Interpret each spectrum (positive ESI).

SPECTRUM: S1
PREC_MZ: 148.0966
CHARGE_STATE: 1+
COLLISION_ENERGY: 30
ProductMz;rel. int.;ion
57.071;3;
60.082;17;C3H10N+ (C3H4O3 lost)
67.055;3;
72.081;6;C4H10N+ (C2H4O3 lost)
74.024;22;C2H4NO2+ (C4H10O lost)
84.081;44;C5H10N+ (CH2O2 + H2O lost)
85.065;100;C5H9O+ (CH5NO2 lost)
86.069;6;
87.045;30;C4H7O2+ (C2H7NO lost)
91.055;6;
100.022;11;
101.017;31;
102.092;90;C5H12NO+ (CH2O2 lost)
103.055;4;
103.095;5;
105.001;2;
119.049;50;
120.053;5;
130.086;14;C6H12NO2+ (H2O lost)
146.027;4;
146.117;57;
148.097;49;precursor
Assignment: Ion formula C6H14NO3+; adduct and structure open. Retention 7.6 min.

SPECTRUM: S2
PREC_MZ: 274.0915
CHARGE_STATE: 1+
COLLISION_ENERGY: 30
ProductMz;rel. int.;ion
72.081;5;C4H10N+
84.045;7;C4H6NO+
84.081;9;C5H10N+
88.040;5;C3H6NO2+
97.029;5;C5H5O2+
114.055;22;C5H8NO2+
126.091;8;C7H12NO+
127.039;8;C6H7O3+
130.050;22;C5H8NO3+
132.011;8;
142.050;100;C6H8NO3+
143.053;7;
144.102;46;C7H14NO2+
164.070;11;C9H10NO2+
169.097;7;
170.045;6;C7H8NO4+
192.065;10;C10H10NO3+ (CH6O4 lost)
197.092;13;
229.064;6;
238.070;17;C11H12NO5+ (2 H2O lost)
259.038;5;
272.123;5;
Assignment: Tentative composition C11H16NO7+. Retention 7.6 min.

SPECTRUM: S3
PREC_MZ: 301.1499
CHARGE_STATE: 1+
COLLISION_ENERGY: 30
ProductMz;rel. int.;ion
70.066;63;C4H8N+
84.081;26;C5H10N+
115.087;16;C5H11N2O+
116.071;19;C5H10NO2+
129.102;27;C6H13N2O+
144.065;35;C6H10NO3+
151.983;20;
155.081;12;C7H11N2O2+
158.092;15;C6H12N3O2+
162.022;16;
164.028;15;
169.097;47;C8H13N2O2+
186.124;28;C8H16N3O2+
203.114;20;C7H15N4O3+ (C5H6O2 lost)
212.095;24;
212.103;35;C9H14N3O3+ (C3H7NO2 lost)
230.113;24;C9H16N3O4+ (C3H5NO lost)
240.170;14;
256.128;15;C11H18N3O4+ (CH3NO lost)
283.140;16;C12H19N4O4+ (H2O lost)
284.124;24;C12H18N3O5+ (NH3 lost)
301.151;100;precursor
Assignment: Tentative composition C12H21N4O5+. Retention 7.6 min.

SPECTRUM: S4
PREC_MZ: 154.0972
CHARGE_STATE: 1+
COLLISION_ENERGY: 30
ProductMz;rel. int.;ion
70.066;15;C4H8N+ (C3H4N2O lost)
84.081;8;C5H10N+ (C2H2N2O lost)
90.082;9;
90.095;4;
97.076;15;C5H9N2+ (C2H3NO lost)
108.045;8;C6H6NO+ (CH6N2 lost)
108.105;6;
109.065;4;
109.076;7;C6H9N2+ (CH3NO lost)
109.101;4;
110.060;4;C6H8NO+ (CH4N2 lost)
110.072;16;C5H8N3+ (C2H4O lost)
111.081;6;
113.035;5;
125.071;9;C6H9N2O+ (CH3N lost)
126.091;11;
134.060;5;
137.034;6;
137.071;17;C7H9N2O+ (NH3 lost)
152.057;9;
152.071;8;
154.097;100;precursor
Assignment: Ion C7H12N3O+, likely [M+H]+ of C7H11N3O; structure open. Retention 7.7 min.

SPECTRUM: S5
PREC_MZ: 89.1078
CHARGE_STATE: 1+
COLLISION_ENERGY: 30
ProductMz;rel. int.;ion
70.066;4;
72.045;2;
72.081;100;C4H10N+ (NH3 lost)
73.085;5;
Assignment: Ion formula C4H13N2+; adduct and structure open. Class: Organonitrogen compounds. Possibly formed in the source. Retention 7.7 min.

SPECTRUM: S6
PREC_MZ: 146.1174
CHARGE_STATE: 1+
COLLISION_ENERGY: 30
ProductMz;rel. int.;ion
60.082;26;C3H10N+ (C4H6O2 lost)
72.081;3;C4H10N+ (C3H6O2 lost)
74.024;3;C2H4NO2+ (C5H12 lost)
84.081;6;C5H10N+ (C2H6O2 lost)
85.065;13;C5H9O+ (C2H7NO lost)
86.990;1;
87.045;40;C4H7O2+ (C3H9N lost)
88.048;2;
91.055;2;
100.022;13;
100.076;2;C5H10NO+ (C2H6O lost)
101.017;19;
102.092;13;C5H12NO+ (C2H4O lost)
103.054;1;
105.001;2;
119.049;27;
120.053;1;
130.086;2;C6H12NO2+ (CH4 lost)
146.117;100;precursor
Assignment: Ion formula C7H16NO2+; adduct and structure open. Retention 7.7 min.

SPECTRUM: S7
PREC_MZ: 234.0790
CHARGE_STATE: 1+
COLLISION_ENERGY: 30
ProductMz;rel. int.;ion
60.045;18;C2H6NO+
70.066;27;C4H8N+
72.081;19;C4H10N+
84.081;29;C5H10N+
88.022;18;C3H6NS+
105.001;10;C3H5O2S+
112.087;10;
116.071;16;C5H10NO2+
117.066;16;
130.086;34;C6H12NO2+
133.097;10;
142.050;28;C6H8NO3+ (C3H8OS lost)
142.068;11;C7H12NS+ (C2H4O4 lost)
145.061;19;
147.076;25;
153.102;15;
160.042;10;C6H10NO2S+ (C3H6O2 lost)
170.063;10;C8H12NOS+ (CH2O2 + H2O lost)
188.037;31;C7H10NO3S+ (C2H6O lost)
188.074;100;C8H14NO2S+ (CH2O2 lost)
189.077;10;
234.078;13;precursor
Assignment: Ion C9H16NO4S+, likely [M+H]+ of C9H15NO4S; structure open. Class: Carboxylic acids and derivatives. Retention 7.7 min.

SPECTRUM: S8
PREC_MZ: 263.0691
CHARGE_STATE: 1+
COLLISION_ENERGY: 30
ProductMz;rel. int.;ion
100.022;8;C4H6NS+
105.001;3;
146.027;100;C5H8NO2S+
147.030;6;
217.064;3;
263.069;4;precursor
Assignment: Ion C9H15N2O5S+, likely [M+H]+ of C9H14N2O5S; structure open. Class: Carboxylic acids and derivatives. Retention 7.7 min.
Candidates for C9H14N2O5S [M+H]+, with the chance of each: 19% CC(NC(=O)C1(C)NC(C(=O)O)CS1)C(=O)O (in silico); 81% something else

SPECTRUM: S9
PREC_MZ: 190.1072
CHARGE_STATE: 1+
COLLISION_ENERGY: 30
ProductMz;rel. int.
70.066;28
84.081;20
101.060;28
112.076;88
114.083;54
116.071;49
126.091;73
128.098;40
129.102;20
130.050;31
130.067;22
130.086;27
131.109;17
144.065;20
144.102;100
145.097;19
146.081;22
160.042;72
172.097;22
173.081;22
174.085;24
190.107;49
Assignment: Unassigned. Retention 7.7 min.

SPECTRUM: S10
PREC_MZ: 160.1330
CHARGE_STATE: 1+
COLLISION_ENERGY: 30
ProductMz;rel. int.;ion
55.055;2;C4H7+
56.050;1;
58.066;1;
59.050;1;
60.082;15;C3H10N+
83.050;2;C5H7O+ (C3H11NO lost)
86.006;1;
96.081;1;
98.006;1;
101.060;20;C5H9O2+ (C3H9N lost)
102.055;1;C4H8NO2+ (C4H10 lost)
102.063;1;
114.001;3;
114.037;1;
141.996;1;
143.003;3;
144.065;1;
160.133;100;precursor
Assignment: Ion formula C8H18NO2+; adduct and structure open. Retention 7.7 min.

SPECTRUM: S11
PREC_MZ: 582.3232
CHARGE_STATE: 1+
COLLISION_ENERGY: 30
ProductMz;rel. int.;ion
70.066;7;C4H8N+
84.081;8;C5H10N+
129.102;100;C6H13N2O+
130.105;6;
215.139;25;C10H19N2O3+
216.142;3;
240.098;2;
240.134;8;C11H18N3O3+
343.233;3;
351.166;3;
465.245;3;
582.324;5;precursor
Assignment: Ion C26H44N7O8+, likely [M+H]+ of C26H43N7O8; structure open. Class: Polypeptides. Retention 7.8 min.
Candidates for C26H43N7O8 [M+H]+, with the chance of each: 21% CC(C)C(NC(=O)C1CCCN1C(=O)C(CCCCN)NC(=O)C(CCC(N)=O)NC(=O)C1CCC(=O)N1)C(=O)O (in silico); 79% something else

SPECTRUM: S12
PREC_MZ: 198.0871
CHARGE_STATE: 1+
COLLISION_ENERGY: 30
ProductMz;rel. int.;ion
70.066;6;C4H8N+
72.081;6;C4H10N+
107.061;4;C6H7N2+ (C2H5NO3 lost)
109.076;3;
110.060;13;C6H8NO+ (C2H4N2O2 lost)
110.071;7;C5H8N3+ (C3H4O3 lost)
125.071;4;
134.060;6;
134.071;6;C7H8N3+ (CH2O2 + H2O lost)
135.055;4;C7H7N2O+ (CH5NO2 lost)
137.071;7;C7H9N2O+ (CH3NO2 lost)
148.034;7;
150.055;7;
152.082;100;C7H10N3O+ (CH2O2 lost)
153.085;8;
153.102;5;
156.065;31;C7H10NO3+ (CH2N2 lost)
156.076;13;C6H10N3O2+ (C2H2O lost)
161.037;4;
180.076;5;C8H10N3O2+ (H2O lost)
182.056;5;C7H8N3O3+ (CH4 lost)
198.087;67;precursor
Assignment: Ion C8H12N3O3+, likely [M+H]+ of C8H11N3O3; structure open. Class: Carboxylic acids and derivatives. Retention 7.8 min.
Candidates for C8H11N3O3 [M+H]+, with the chance of each: 7% 3-(2-acetyl-1H-imidazol-5-yl)-2-aminopropanoic acid, CC(=O)c1ncc(CC(N)C(=O)O)[nH]1; 6% N-Acetylhistidine, CC(=O)NC(Cc1cnc[nH]1)C(=O)O; 87% something else

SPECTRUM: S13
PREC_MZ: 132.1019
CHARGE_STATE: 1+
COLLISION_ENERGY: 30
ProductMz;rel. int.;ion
69.071;3;
70.066;2;
72.045;34;C3H6NO+ (C3H8O lost)
73.040;34;
74.024;10;C2H4NO2+ (C4H10 lost)
84.045;3;
84.081;4;
86.006;4;
86.097;100;C5H12N+ (CH2O2 lost)
87.100;7;
88.076;24;C4H10NO+ (C2H4O lost)
90.055;94;C3H8NO2+ (C3H6 lost)
98.097;2;
115.050;97;
132.102;3;precursor
Assignment: Ion C6H14NO2+, likely [M+H]+ of C6H13NO2; structure open. Class: Carboxylic acids and derivatives. Retention 7.8 min.

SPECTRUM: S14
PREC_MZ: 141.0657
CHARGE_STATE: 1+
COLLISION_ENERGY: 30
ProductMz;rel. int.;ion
53.039;10;C4H5+ (C2H4N2O2 lost)
68.050;7;C4H6N+ (C2H3NO2 lost)
70.030;13;C3H4NO+ (C3H5NO lost)
70.066;6;C4H8N+ (C2HNO2 lost)
81.045;13;C4H5N2+ (C2H4O2 lost)
84.045;8;C4H6NO+ (C2H3NO lost)
87.986;21;
93.087;7;
95.050;12;
96.045;4;
96.081;8;
97.040;12;C4H5N2O+ (C2H4O lost)
98.006;50;
112.076;6;
113.035;4;
114.001;51;
114.055;9;C5H8NO2+ (HCN lost)
123.055;100;C6H7N2O+ (H2O lost)
124.059;4;
125.035;12;C5H5N2O2+ (CH4 lost)
139.123;13;
141.066;40;precursor
Assignment: Ion C6H9N2O2+, likely [M+H]+ of C6H8N2O2; structure open. Retention 7.8 min.

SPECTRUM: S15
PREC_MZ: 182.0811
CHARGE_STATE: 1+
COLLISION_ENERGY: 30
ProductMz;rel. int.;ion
109.076;8;
119.049;13;C8H7O+ (CH5NO2 lost)
123.044;28;C7H7O2+ (C2H5NO lost)
124.047;2;
136.076;100;C8H10NO+ (CH2O2 lost)
137.079;9;
147.044;17;C9H7O2+ (H2O + NH3 lost)
165.054;53;C9H9O3+ (NH3 lost)
166.058;7;
182.081;6;precursor
Assignment: C9H11NO3, seen as [M+H]+. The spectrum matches Tyrosine, NC(Cc1ccc(O)cc1)C(=O)O (MSI level 2). Compound class: Carboxylic acids and derivatives. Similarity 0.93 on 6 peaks. Retention 7.8 min.

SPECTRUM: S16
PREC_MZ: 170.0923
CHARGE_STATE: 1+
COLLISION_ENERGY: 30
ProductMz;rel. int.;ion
60.056;6;
70.066;8;C4H8N+
81.070;7;C6H9+ (CH3N3O2 lost)
84.081;20;C5H10N+ (C2H2N2O2 lost)
96.069;18;
97.076;7;C5H9N2+ (C2H3NO2 lost)
109.065;29;
109.076;28;C6H9N2+ (CH3NO2 lost)
111.044;6;C6H7O2+ (CH5N3 lost)
123.080;11;
124.051;69;C5H6N3O+ (C2H6O lost)
124.087;20;C6H10N3+ (CH2O2 lost)
125.071;8;C6H9N2O+ (CH3NO lost)
125.107;21;
126.091;9;
126.103;20;C6H12N3+ (CO2 lost)
142.086;6;
152.045;18;
152.057;7;
152.070;27;
154.086;7;
170.092;100;precursor
Assignment: Ion C7H12N3O2+, likely [M+H]+ of C7H11N3O2; structure open. Retention 7.8 min.
Candidates for C7H11N3O2 [M+H]+, with the chance of each: 21% 3-methylhistidine, Cn1cncc1CC(N)C(=O)O; 3% 1-Methyl-L-histidine, Cn1cnc(CC(N)C(=O)O)c1; 76% something else

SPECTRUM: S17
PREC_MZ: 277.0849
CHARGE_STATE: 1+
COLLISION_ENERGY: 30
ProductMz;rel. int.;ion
72.081;28;C4H10N+
84.081;9;C5H10N+
86.006;9;C3H4NS+
104.071;5;C4H10NO2+
118.086;26;C5H12NO2+
130.086;6;C6H12NO2+
132.011;100;C4H6NO2S+
132.065;12;C5H10NO3+
133.015;7;
142.050;7;C6H8NO3+
143.053;9;C7H11OS+
144.102;29;C7H14NO2+
145.105;5;
146.027;20;C5H8NO2S+
146.108;28;
174.112;7;C8H16NO3+
179.118;18;C10H15N2O+ (H2O4S lost)
231.079;21;C9H15N2O3S+ (CH2O2 lost)
231.133;7;
241.027;12;
259.038;17;
277.085;15;precursor
Assignment: Tentative composition C10H17N2O5S+. Another ion of the same compound would help confirm this. Retention 7.8 min.

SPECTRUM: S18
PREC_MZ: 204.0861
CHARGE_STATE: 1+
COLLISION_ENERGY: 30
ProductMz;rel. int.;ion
70.066;55;C4H8N+
72.081;18;C4H10N+
82.066;35;C5H8N+
84.045;19;C4H6NO+
84.081;29;C5H10N+
98.060;17;C5H8NO+
101.017;15;
116.071;16;C5H10NO2+ (C3H4O3 lost)
124.076;26;C7H10NO+ (CH4O4 lost)
126.055;29;C6H8NO2+ (C2H6O3 lost)
128.071;52;C6H10NO2+ (C2H4O3 lost)
129.102;21;
138.055;23;C7H8NO2+ (CH6O3 lost)
140.070;30;C7H10NO2+ (CH2O2 + H2O lost)
140.107;18;
141.102;42;
144.065;26;C6H10NO3+ (C2H4O2 lost)
158.081;100;C7H12NO3+ (CH2O2 lost)
160.043;36;
186.112;28;
187.107;34;
204.087;70;precursor
Assignment: Ion C8H14NO5+, likely [M+H]+ of C8H13NO5; structure open. Retention 7.8 min.

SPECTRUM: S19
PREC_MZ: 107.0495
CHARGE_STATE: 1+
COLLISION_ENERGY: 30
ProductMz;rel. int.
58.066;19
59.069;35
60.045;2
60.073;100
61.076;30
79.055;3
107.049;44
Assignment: Unassigned. Retention 7.8 min.

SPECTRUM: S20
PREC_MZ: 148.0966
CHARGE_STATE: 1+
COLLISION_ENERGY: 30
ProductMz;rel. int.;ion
57.071;2;
60.082;15;C3H10N+ (C3H4O3 lost)
67.055;5;C5H7+ (CH7NO3 lost)
72.082;4;C4H10N+ (C2H4O3 lost)
74.024;23;C2H4NO2+ (C4H10O lost)
84.081;45;C5H10N+ (CH2O2 + H2O lost)
85.065;100;C5H9O+ (CH5NO2 lost)
86.069;6;
87.045;25;C4H7O2+ (C2H7NO lost)
88.048;3;
100.022;7;
100.076;4;C5H10NO+ (CH4O2 lost)
101.017;31;
102.029;2;
102.092;98;C5H12NO+ (CH2O2 lost)
103.095;5;
112.076;3;
119.049;16;
120.053;2;
130.086;18;C6H12NO2+ (H2O lost)
146.117;47;
148.097;45;precursor
Assignment: Ion formula C6H14NO3+; adduct and structure open. Retention 7.9 min.

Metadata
Organism: Mus musculus gut microbiota
Mass spectrometer: Thermo Q Exactive Orbitrap
This injection: time: 24 h; dose: 4 g/L; method: HILIC positive mode; material: culture medium of fecal microbiota; treatment: 13C-cellulose; chromatography: HILIC; SeQuant ZIC-HILIC (150 x 2.1mm, 5um)
Title: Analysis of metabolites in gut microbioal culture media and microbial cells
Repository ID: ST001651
